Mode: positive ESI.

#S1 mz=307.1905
79.0543,10% C6H7+; 81.0699,11% C6H9+; 85.0648,20% C5H9O+; 91.0543,8% C7H7+; 93.0700,15% C7H9+; 95.0492,8% C6H7O+; 95.0856,7% C7H11+; 97.0649,10% C6H9O+; 105.0700,5% C8H9+; 109.0649,65% C7H9O+; 117.0699,6% C9H9+; 119.0856,14% C9H11+; 121.0648,14% C8H9O+; 131.0857,6% C10H11+; 133.1013,14% C10H13+; 137.0598,100% C8H9O2+; 137.0961,12% C9H13O+; 138.0633,5%; 143.0857,9% C11H11+; 147.0807,5% C10H11O+; 161.0961,36% C11H13O+; 165.0911,6% C10H13O2+; 179.1067,4%; 207.1016,4% C12H15O3+; 253.1590,4% C18H21O+ (3 H2O lost); 271.1695,11% C18H23O2+ (2 H2O lost); 289.1800,17% C18H25O3+ (H2O lost); 307.1906,61% C18H27O4+ (precursor)
ID: Ion formula C18H27O4+; adduct and structure open. RT = 256 s

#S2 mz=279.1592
81.0699,13% C6H9+; 95.0855,29% C7H11+; 105.0699,12% C8H9+; 107.0855,14% C8H11+; 119.0856,23% C9H11+; 135.0442,19%; 139.0754,12% C8H11O2+; 145.1012,37% C11H13+; 155.0704,15%; 159.0806,13% C11H11O+; 159.1168,29% C12H15+; 173.0962,100% C12H13O+; 173.1323,32%; 177.0911,13% C11H13O2+; 187.1119,18% C13H15O+ (C3H8O3 lost); 187.1481,29% C14H19+ (C2H4O4 lost); 197.1325,19%; 201.1274,18% C14H17O+ (C2H6O3 lost); 205.1224,26% C13H17O2+ (C3H6O2 lost); 215.1431,74% C15H19O+ (CH2O2 + H2O lost); 217.0859,12%; 219.1378,20% C14H19O2+ (C2H4O2 lost); 221.1172,21% C13H17O3+ (C3H6O lost); 233.1537,66% C15H21O2+ (CH2O2 lost); 243.1380,87% C16H19O2+ (2 H2O lost); 261.0759,11%; 261.1484,65% C16H21O3+ (H2O lost); 279.1569,36% C16H23O4+ (precursor)
ID: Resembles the [M+H]+ spectrum of Damsin (C=C1C(=O)OC2C1CCC(C)C1CCC(=O)C12C, m/z 249.1485); the precursor differs by +CH2O. (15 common, 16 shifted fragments) Ion C16H23O4+, neutral C16H22O4. Treat the relationship as a lead only. RT = 257 s

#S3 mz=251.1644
55.0546,34% C4H7+; 69.0700,11% C5H9+; 81.0699,9% C6H9+; 93.0699,8% C7H9+; 95.0856,14% C7H11+; 97.1012,54% C7H13+; 105.0700,8% C8H9+; 107.0855,11% C8H11+; 109.1012,10% C8H13+; 119.0856,13% C9H11+; 121.1012,9%; 133.1013,10% C10H13+; 135.0805,9% C9H11O+; 137.0598,7% C8H9O2+; 137.0962,8% C9H13O+; 139.0754,13% C8H11O2+; 145.1012,8% C11H13+; 147.1168,13% C11H15+; 155.0703,52% C8H11O3+ (C7H12 lost); 165.0911,11% C10H13O2+ (C5H10O lost); 167.0704,8% C9H11O3+ (C6H12 lost); 173.1326,37% C13H17+ (C2H6O3 lost); 187.1482,19% C14H19+ (CH2O2 + H2O lost); 191.1430,10% C13H19O+ (C2H4O2 lost); 205.1587,25% C14H21O+ (CH2O2 lost); 215.1434,9% C15H19O+ (2 H2O lost); 233.1537,75% C15H21O2+ (H2O lost); 251.1641,100% C15H23O3+ (precursor)
ID: Likely formula C15H22O3 ([M+H]+, ion C15H23O3+). RT = 257 s

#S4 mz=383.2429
81.0699,4% C6H9+; 85.0648,3%; 93.0699,3%; 95.0491,3%; 95.0855,3%; 107.0855,3%; 109.1012,4%; 123.0441,5% C7H7O2+; 126.1278,5%; 135.0441,14% C8H7O2+; 137.0598,9% C8H9O2+; 141.0547,8% C7H9O3+; 149.1324,3%; 151.0754,7% C9H11O2+; 156.1019,2%; 169.0496,4% C8H9O4+; 177.0911,11% C11H13O2+; 179.0703,26% C10H11O3+; 197.0809,100% C10H13O4+; 198.0843,6%; 205.0858,2%; 215.0913,14% C10H15O5+; 221.1172,4%; 223.0963,8% C12H15O4+; 243.1354,4%; 329.2110,4%; 347.2212,4%; 365.2322,3%
ID: Ion formula C21H35O6+; adduct and structure open. RT = 255 s

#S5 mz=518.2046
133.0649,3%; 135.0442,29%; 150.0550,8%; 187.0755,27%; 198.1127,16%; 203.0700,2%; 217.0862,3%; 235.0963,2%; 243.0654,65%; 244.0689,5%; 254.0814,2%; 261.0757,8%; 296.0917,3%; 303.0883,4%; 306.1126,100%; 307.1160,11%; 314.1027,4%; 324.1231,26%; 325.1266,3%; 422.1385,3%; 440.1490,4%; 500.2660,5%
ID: Not annotated. RT = 255 s

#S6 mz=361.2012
81.0699,12% C6H9+; 93.0699,14% C7H9+; 95.0492,29% C6H7O+; 95.0856,16% C7H11+; 105.0700,13% C8H9+; 107.0856,25% C8H11+; 119.0857,13% C9H11+; 123.0441,54% C7H7O2+; 123.0805,13% C8H11O+; 133.1013,14% C10H13+; 135.0442,16% C8H7O2+; 140.0707,14%; 141.0547,65% C7H9O3+; 145.1013,62% C11H13+; 151.0754,19% C9H11O2+; 161.0598,34% C10H9O2+; 163.1118,13% C11H15O+; 169.0497,45% C8H9O4+; 177.0912,39% C11H13O2+; 179.0704,100% C10H11O3+; 187.0753,17% C12H11O2+; 197.0809,14% C10H13O4+; 203.1432,12% C14H19O+; 205.0860,17% C12H13O3+; 223.0962,12% C12H15O4+; 325.1802,19% C21H25O3+ (2 H2O lost); 343.1906,21% C21H27O4+ (H2O lost); 361.2004,42% C21H29O5+ (precursor)
ID: Ion formula C21H29O5+; adduct and structure open. RT = 255 s

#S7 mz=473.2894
59.0494,18% C3H7O+; 69.0700,15% C5H9+; 71.0492,23% C4H7O+; 81.0699,25% C6H9+; 83.0855,24% C6H11+; 93.0699,26% C7H9+; 95.0856,33% C7H11+; 97.0649,75% C6H9O+; 107.0856,26% C8H11+; 109.1012,45% C8H13+; 111.0805,39% C7H11O+; 121.1012,46%; 123.1168,14% C9H15+; 127.0754,20% C7H11O2+; 135.1169,20% C10H15+; 139.1119,13% C9H15O+; 195.1382,18% C12H19O2+; 239.1429,18% C17H19O+; 279.1385,15%; 281.1537,33% C19H21O2+; 395.2588,14% C26H35O3+ (C2H6O3 lost); 407.2580,16% C27H35O3+ (CH6O3 lost); 419.2590,29% C28H35O3+ (3 H2O lost); 437.2692,64% C28H37O4+ (2 H2O lost); 438.2724,13%; 455.2806,52% C28H39O5+ (H2O lost); 456.2833,13%; 473.2913,100% C28H41O6+ (precursor)
ID: Best ion formula, uncertain: C28H41O6+. RT = 257 s

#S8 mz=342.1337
84.0808,13% C5H10N+; 156.1020,9% C8H14NO2+; 168.1020,41% C9H14NO2+; 187.0755,15% C12H11O2+; 212.0704,8% C13H10NO2+; 238.0864,9% C15H12NO2+; 248.0706,11% C16H10NO2+ (C3H10O3 lost); 260.1072,8% C18H14NO+ (CH6O4 lost); 266.0814,72% C16H12NO3+ (C3H8O2 lost); 267.0858,7%; 267.1705,46%; 268.1334,25% C17H18NO2+ (C2H2O3 lost); 268.1736,11%; 278.0507,7%; 282.1490,13%; 288.1020,100% C19H14NO2+ (3 H2O lost); 289.1056,11%; 295.1653,35%; 296.1680,10%; 306.1129,73% C19H16NO3+ (2 H2O lost); 306.1478,7%; 307.1162,8%; 313.1758,55%; 314.1792,15%; 323.1602,8%; 324.1227,33% C19H18NO4+ (H2O lost); 324.1602,32%; 342.1331,8% C19H20NO5+ (precursor)
ID: Ion formula C19H20NO5+; adduct and structure open. RT = 255 s

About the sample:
Species: Alternaria
Instrument: Q Exactive
Method: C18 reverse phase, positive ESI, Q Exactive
Material: fungal culture extract
Extract: ethyl acetate
Time: 3 weeks
Project: Chemical and Genetic Fungal Diversity
Keywords: LCMS, ALTERNARIA
Repository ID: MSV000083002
